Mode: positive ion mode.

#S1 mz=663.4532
{add_peak(663.4534, 100)(C42H64O4P+ precursor) add_peak(495.2654, 93)(C30H40O4P+) add_peak(439.2029, 47)(C26H32O4P+) add_peak(383.1405, 40)(C22H24O4P+) add_peak(607.3909, 38)(C38H56O4P+ loss of C4H8) add_peak(551.3280, 38)(C34H48O4P+) add_peak(327.0776, 34)(C18H16O4P+) add_peak(57.0703, 24)(C4H9+) add_peak(251.0463, 2)}
Assignment: Composition C42H64O4P+; not identified further. Confidence 1.00. RT 7.7 min.

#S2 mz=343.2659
{add_peak(95.0158, 100)(C2H7O2S+) add_peak(343.2662, 83)(C20H39O2S+ precursor) add_peak(325.2552, 63)(C20H37OS+ loss of H2O) add_peak(95.0854, 54)(C7H11+) add_peak(81.0699, 47)(C6H9+) add_peak(67.0545, 31)(C5H7+) add_peak(109.1011, 28)(C8H13+) add_peak(83.0856, 26)(C6H11+) add_peak(69.0701, 25)(C5H9+) add_peak(97.1011, 23)(C7H13+) add_peak(55.0547, 17)(C4H7+) add_peak(123.1167, 13)(C9H15+) add_peak(118.0318, 12) add_peak(77.0054, 12)(C2H5OS+)}
Assignment: Best ion formula, uncertain: C20H39O2S+. Confidence 0.76. RT 4.9 min.

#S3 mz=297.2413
{add_peak(279.2312, 100)(C18H31O2+ loss of H2O) add_peak(297.2416, 54)(C18H33O3+ precursor) add_peak(280.2628, 48) add_peak(81.0700, 43)(C6H9+) add_peak(95.0854, 42)(C7H11+) add_peak(109.1011, 32)(C8H13+) add_peak(261.2209, 30)(C18H29O+ loss of 2 H2O) add_peak(57.0703, 28)(C4H9+) add_peak(67.0545, 26)(C5H7+) add_peak(69.0702, 26)(C5H9+) add_peak(83.0856, 25)(C6H11+) add_peak(135.1167, 25)(C10H15+) add_peak(121.1011, 23)(C9H13+) add_peak(113.0960, 21)(C7H13O+)}
Assignment: Composition C18H33O3+; not identified further. Confidence 1.00. RT 4.9 min.

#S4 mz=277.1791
{add_peak(81.0699, 100)(C6H9+) add_peak(95.0854, 100)(C7H11+) add_peak(149.1324, 99)(C11H17+) add_peak(165.1273, 98)(C11H17O+) add_peak(277.1790, 94)(C17H25O3+ precursor) add_peak(109.1011, 93)(C8H13+) add_peak(121.1011, 93)(C9H13+) add_peak(107.0854, 82)(C8H11+) add_peak(259.2051, 78) add_peak(93.0698, 73)(C7H9+) add_peak(135.1167, 66)(C10H15+) add_peak(95.0490, 62)(C6H7O+) add_peak(67.0545, 60)(C5H7+) add_peak(249.2209, 55)}
Assignment: Composition C17H25O3+; not identified further. Confidence 0.98. RT 5.1 min.

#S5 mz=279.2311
{add_peak(279.2312, 100)(C18H31O2+ precursor) add_peak(81.0699, 38)(C6H9+) add_peak(95.0854, 36)(C7H11+) add_peak(67.0545, 22)(C5H7+) add_peak(109.1011, 22)(C8H13+) add_peak(261.2208, 19)(C18H29O+ loss of H2O) add_peak(71.0857, 17)(C5H11+) add_peak(147.1167, 16)(C11H15+) add_peak(99.0803, 15)(C6H11O+) add_peak(121.1011, 14)(C9H13+) add_peak(123.1167, 13)(C9H15+) add_peak(93.0698, 13)(C7H9+) add_peak(69.0701, 11)(C5H9+) add_peak(107.0854, 11)(C8H11+)}
Assignment: Composition C18H31O2+; not identified further. Confidence 1.00. Co-elutes with S3, which gives this ion as a fragment: possibly formed in the source. RT 4.9 min.

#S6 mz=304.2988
{add_peak(304.2988, 100)(C21H38N+ precursor) add_peak(91.0541, 35)(C7H7+) add_peak(212.2370, 17)(C14H30N+ loss of C7H8) add_peak(58.0655, 12)(C3H8N+)}
Assignment: Benzododecinium, CCCCCCCCCCCC[N+](C)(C)Cc1ccccc1 or a close isomer (C21H38N, [M]+). Confidence 0.97. RT 5.1 min.
Candidates for C21H38N [M]+, with the chance of each: Benzododecinium, CCCCCCCCCCCC[N+](C)(C)Cc1ccccc1: 97%; not listed: 3%

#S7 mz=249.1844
{add_peak(249.1845, 100)(C16H25O2+ precursor) add_peak(193.1221, 49)(C12H17O2+ loss of C4H8) add_peak(57.0703, 11)(C4H9+) add_peak(137.0596, 6)(C8H9O2+)}
Assignment: Composition C16H25O2+; not identified further. Confidence 1.00. RT 5.2 min.

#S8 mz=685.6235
{add_peak(105.0698, 100)(C8H9+) add_peak(386.3415, 93)(C26H44NO+) add_peak(667.6133, 58)(C44H79N2O2+ loss of H2O) add_peak(384.3259, 54)(C26H42NO+) add_peak(685.6240, 19)(C44H81N2O3+ precursor) add_peak(401.3524, 19)(C26H45N2O+) add_peak(131.0854, 18)(C10H11+) add_peak(403.3681, 17)(C26H47N2O+) add_peak(117.0698, 17)(C9H9+) add_peak(122.0963, 8)(C8H12N+) add_peak(145.1011, 8)(C11H13+) add_peak(355.2993, 8)(C25H39O+) add_peak(81.0699, 4) add_peak(143.0855, 3)}
Assignment: Likely formula C44H80N2O3 ([M+H]+, ion C44H81N2O3+). Confidence 0.82. RT 7.3 min.
Candidates for C44H80N2O3 [M+H]+, with the chance of each: CCCCCCCCCCCCCCCCCC(=O)NCc1cccc(CNC(=O)CCCCCCCCCCC(O)CCCCCC)c1: 30%; not listed: 70%

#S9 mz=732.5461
{add_peak(59.0495, 100)(C3H7O+) add_peak(117.0909, 34)(C6H13O2+) add_peak(732.5466, 17)(C36H78NO13+ precursor) add_peak(175.1328, 12)(C9H19O3+) add_peak(57.0339, 9)(C3H5O+) add_peak(115.0753, 8)(C6H11O2+) add_peak(233.1745, 6)(C12H25O4+) add_peak(447.3466, 5) add_peak(715.5201, 4) add_peak(99.0803, 3) add_peak(291.2159, 3) add_peak(101.0960, 2)}
Assignment: Best structure, with high confidence: PPG (12), CC(O)COC(C)COC(C)COC(C)COC(C)COC(C)COC(C)COC(C)COC(C)COC(C)COC(C)COC(C)CO (C36H74O13, [M+NH4]+). Confidence 0.95. RT 4.9 min.
Candidates for C36H74O13 [M+NH4]+, with the chance of each: PPG (12), CC(O)COC(C)COC(C)COC(C)COC(C)COC(C)COC(C)COC(C)COC(C)COC(C)COC(C)COC(C)CO: 95%; not listed: 5%

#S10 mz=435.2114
{add_peak(321.1433, 100)(C12H27NaO6P+) add_peak(435.2121, 85)(C18H37NaO8P+ precursor) add_peak(115.0753, 28)(C6H11O2+) add_peak(146.9816, 27)(C2H5NaO4P+) add_peak(389.2661, 14) add_peak(417.2975, 10) add_peak(221.0548, 9)(C6H15NaO5P+) add_peak(57.0703, 7)(C4H9+) add_peak(95.0854, 7)(C7H11+) add_peak(69.0450, 6) add_peak(89.0597, 6)(C4H9O2+) add_peak(203.0443, 6)(C6H13NaO4P+) add_peak(87.0441, 6)(C4H7O2+) add_peak(347.2922, 5)}
Assignment: Likely formula C18H37O8P ([M+Na]+, ion C18H37NaO8P+). Confidence 0.91. RT 5.2 min.
Candidates for C18H37O8P [M+Na]+, with the chance of each: bis(2-butoxyethyl) 2-(4-oxobutoxy)ethyl phosphate, CCCCOCCOP(=O)(OCCOCCCC)OCCOCCCC=O: 11%; CCCCOCCOP(=O)(OCCOCCCC)OCCOC(=O)CCC (in silico): 8%; CCCCOCCOP(=O)(OCCOCCCC)OCCOC(=O)C(C)C (in silico): 3%; not listed: 78%

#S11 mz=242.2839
{add_peak(242.2839, 100)(C16H36N+ precursor) add_peak(57.0703, 32)(C4H9+) add_peak(71.0857, 25)(C5H11+) add_peak(85.1012, 16)(C6H13+)}
Assignment: Composition C16H36N+; not identified further. Class: Organonitrogen compounds. Confidence 1.00. RT 5.2 min.

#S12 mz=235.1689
{add_peak(235.1690, 100)(C15H23O2+ precursor) add_peak(179.1064, 20)(C11H15O2+ loss of C4H8) add_peak(57.0703, 13)(C4H9+) add_peak(95.0854, 1)(C7H11+) add_peak(123.0439, 1)(C7H7O2+) add_peak(109.1010, 1)(C8H13+) add_peak(81.0699, 1) add_peak(123.1166, 1) add_peak(217.1950, 1)}
Assignment: Composition C15H23O2+; not identified further. Confidence 1.00. RT 5.2 min.

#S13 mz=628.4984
{add_peak(89.0597, 100)(C4H9O2+) add_peak(628.4994, 92)(C32H70NO10+ precursor) add_peak(133.0858, 49)(C6H13O3+) add_peak(57.0703, 29)(C4H9+) add_peak(71.0858, 28)(C5H11+) add_peak(85.1012, 16)(C6H13+) add_peak(611.4725, 16)(C32H67O10+ loss of NH3) add_peak(177.1120, 12)(C8H17O4+) add_peak(87.0441, 9)(C4H7O2+) add_peak(97.1011, 9)(C7H13+) add_peak(447.3466, 8) add_peak(59.0496, 7)(C3H7O+) add_peak(73.0650, 7)(C4H9O+) add_peak(117.0910, 7)(C6H13O2+)}
Assignment: Composition C32H70NO10+; not identified further. Confidence 0.99. RT 5.7 min.

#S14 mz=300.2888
{add_peak(300.2888, 100)(C18H38NO2+ precursor) add_peak(282.2785, 22)(C18H36NO+ loss of H2O) add_peak(104.0705, 12)(C4H10NO2+) add_peak(58.0655, 9)(C3H8N+) add_peak(57.0703, 4)(C4H9+) add_peak(100.0756, 3)(C5H10NO+) add_peak(71.0857, 3)(C5H11+) add_peak(86.0600, 2)(C4H8NO+) add_peak(85.1012, 2)(C6H13+) add_peak(240.2684, 1)(C16H34N+ loss of C2H4O2) add_peak(118.0861, 1)(C5H12NO2+) add_peak(165.9779, 1) add_peak(74.0602, 1)}
Assignment: C18H38NO2+ fits the precursor and fragments; [M+H]+ of C18H37NO2. Structure not assigned. RT 5.0 min.

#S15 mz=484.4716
{add_peak(484.4720, 100)(C30H62NO3+ precursor) add_peak(228.2320, 28)(C14H30NO+) add_peak(283.2624, 25)(C18H35O2+) add_peak(255.2314, 14)(C16H31O2+) add_peak(256.2630, 13)(C16H34NO+) add_peak(88.0757, 8)(C4H10NO+) add_peak(102.0912, 6)(C5H12NO+) add_peak(200.2007, 5)(C12H26NO+) add_peak(70.0654, 3)(C4H8N+) add_peak(311.2935, 3)(C20H39O2+) add_peak(57.0703, 3)(C4H9+) add_peak(227.2004, 3)(C14H27O2+) add_peak(71.0858, 2)(C5H11+) add_peak(284.2941, 2)(C18H38NO+)}
Assignment: Best ion formula, uncertain: C30H62NO3+. Confidence 0.75. RT 7.3 min.

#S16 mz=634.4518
{add_peak(634.4525, 100)(C33H64NO10+ precursor) add_peak(89.0597, 99)(C4H9O2+ (*CCOCCO)) add_peak(133.0858, 64)(C6H13O3+ (*CCOCCOCCO)) add_peak(291.2312, 29)(C19H31O2+ (*CCOCCOc1ccc(CCCCCCCCC)cc1)) add_peak(71.0858, 25)(C5H11+ (*CCCCC)) add_peak(121.0647, 24)(C8H9O+) add_peak(617.4260, 21)(C33H61O10+ loss of NH3) add_peak(85.1012, 19)(C6H13+ (*CCCCCC)) add_peak(247.2054, 17)(C17H27O+ (*CCOc1ccc(CCCCCCCCC)cc1)) add_peak(87.0440, 16)(C4H7O2+) add_peak(149.0961, 13)(C10H13O+) add_peak(165.0909, 13)(C10H13O2+) add_peak(57.0703, 13)(C4H9+ (*CCCC)) add_peak(147.0803, 12)(C10H11O+)}
Assignment: [M+NH4]+, C33H60O10, C(CCCCCC)CCc1ccc(OCCOCCOCCOCCOCCOCCOCCOCCOCCO)cc1, Nonoxynol-9 [level 2]. RT 5.4 min.

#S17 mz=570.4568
{add_peak(89.0596, 100)(C4H9O2+) add_peak(570.4574, 57)(C29H64NO9+ precursor) add_peak(133.0858, 56)(C6H13O3+) add_peak(71.0857, 20)(C5H11+) add_peak(553.4304, 19)(C29H61O9+ loss of NH3) add_peak(57.0703, 17)(C4H9+) add_peak(85.1012, 14)(C6H13+) add_peak(177.1120, 14)(C8H17O4+) add_peak(371.2273, 10) add_peak(87.0440, 5)(C4H7O2+) add_peak(447.3464, 4) add_peak(73.0649, 4)(C4H9O+) add_peak(117.0908, 3)(C6H13O2+) add_peak(221.1382, 2)(C10H21O5+)}
Assignment: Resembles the [M+NH4]+ spectrum of Polidocanol (CCCCCCCCCCCCOCCOCCOCCOCCOCCOCCOCCOCCOCCO, m/z 600.4681); the precursor differs by -CH2O. Ion C29H64NO9+, neutral C29H60O9. Treat the relationship as a lead only. RT 5.6 min.

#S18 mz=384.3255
{add_peak(384.3259, 100)(C26H42NO+ precursor) add_peak(105.0698, 32)(C8H9+) add_peak(131.0854, 20)(C10H11+) add_peak(117.0698, 17)(C9H9+) add_peak(145.1011, 8)(C11H13+) add_peak(355.2995, 6)(C25H39O+ loss of CH3N) add_peak(91.0541, 3)(C7H7+) add_peak(143.0854, 3)(C11H11+) add_peak(367.2994, 3)(C26H39O+ loss of NH3) add_peak(95.0854, 2)(C7H11+) add_peak(122.0963, 2)(C8H12N+) add_peak(159.1168, 2)(C12H15+) add_peak(173.1324, 2)(C13H17+) add_peak(157.1012, 2)(C12H13+)}
Assignment: Composition C26H42NO+; not identified further. Confidence 0.99. RT 4.8 min.

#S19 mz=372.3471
{add_peak(372.3472, 100)(C22H46NO3+ precursor) add_peak(354.3367, 21)(C22H44NO2+ loss of H2O) add_peak(336.3258, 4)(C22H42NO+ loss of 2 H2O) add_peak(88.0757, 3)(C4H10NO+) add_peak(118.0861, 3)(C5H12NO2+) add_peak(57.0703, 3)(C4H9+) add_peak(106.0862, 3)(C4H12NO2+) add_peak(310.3096, 3)(C20H40NO+ loss of C2H6O2) add_peak(331.1874, 2) add_peak(69.0702, 2)(C5H9+) add_peak(95.0855, 2)(C7H11+) add_peak(102.0913, 2)(C5H12NO+) add_peak(81.0700, 2)(C6H9+) add_peak(83.0856, 2)(C6H11+)}
Assignment: Likely formula C22H45NO3 ([M+H]+, ion C22H46NO3+). Confidence 0.82. RT 5.0 min.

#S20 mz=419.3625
{add_peak(419.3631, 100)(C26H47N2O2+ precursor) add_peak(384.3260, 87)(C26H42NO+ loss of H2O + NH3) add_peak(105.0698, 85)(C8H9+) add_peak(401.3525, 61)(C26H45N2O+ loss of H2O) add_peak(131.0854, 33)(C10H11+) add_peak(117.0698, 29)(C9H9+) add_peak(355.2996, 13)(C25H39O+ loss of CH8N2O) add_peak(145.1011, 12)(C11H13+) add_peak(122.0963, 6)(C8H12N+) add_peak(143.0854, 6)(C11H11+) add_peak(81.0700, 5)(C6H9+) add_peak(95.0855, 5)(C7H11+) add_peak(173.1324, 5)(C13H17+) add_peak(367.2993, 4)}
Assignment: Composition C26H47N2O2+; not identified further. Confidence 1.00. RT 4.8 min.

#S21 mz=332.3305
{add_peak(332.3305, 100)(C23H42N+ precursor) add_peak(91.0541, 34)(C7H7+) add_peak(240.2682, 16)(C16H34N+ loss of C7H8) add_peak(58.0655, 13)(C3H8N+)}
Assignment: Benzyl-dimethyl-tetradecylammonium, CCCCCCCCCCCCCC[N+](C)(C)Cc1ccccc1 or a close isomer (C23H42N, [M]+). Confidence 0.97. RT 5.3 min.
Candidates for C23H42N [M]+, with the chance of each: Benzyl-dimethyl-tetradecylammonium, CCCCCCCCCCCCCC[N+](C)(C)Cc1ccccc1: 97%; not listed: 3%

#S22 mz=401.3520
{add_peak(384.3260, 100)(C26H42NO+ loss of NH3) add_peak(401.3525, 88)(C26H45N2O+ precursor) add_peak(105.0698, 71)(C8H9+) add_peak(131.0854, 36)(C10H11+) add_peak(117.0698, 31)(C9H9+) add_peak(145.1011, 13)(C11H13+) add_peak(355.2995, 10)(C25H39O+ loss of CH6N2) add_peak(95.0855, 5)(C7H11+) add_peak(367.2996, 5) add_peak(81.0700, 5)(C6H9+) add_peak(122.0963, 5)(C8H12N+) add_peak(173.1324, 4)(C13H17+) add_peak(143.0855, 4)(C11H11+) add_peak(201.1120, 4)}
Assignment: Composition C26H45N2O+; not identified further. Confidence 1.00. Possibly an in-source product of S20. RT 4.8 min.

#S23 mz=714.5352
{add_peak(89.0597, 100)(C4H9O2+) add_peak(71.0858, 57)(C5H11+) add_peak(73.0286, 56)(C3H5O2+) add_peak(57.0703, 52)(C4H9+) add_peak(133.0858, 42)(C6H13O3+) add_peak(85.1012, 39)(C6H13+) add_peak(714.5369, 36)(C36H76NO12+ precursor) add_peak(73.0650, 20)(C4H9O+) add_peak(117.0909, 17)(C6H13O2+) add_peak(87.0441, 14)(C4H7O2+) add_peak(177.1120, 14)(C8H17O4+) add_peak(447.3465, 9) add_peak(97.1011, 8)(C7H13+) add_peak(697.5457, 7)}
Assignment: Likely formula C36H72O12 ([M+NH4]+, ion C36H76NO12+). Confidence 0.93. RT 5.9 min.

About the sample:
Acquired on: Q-Exactive
Run type: blank
Project: Methylobacter Natural Product Discovery
Tags: Natural Products, Mass spectrometry, MS/MS, Discovery
MassIVE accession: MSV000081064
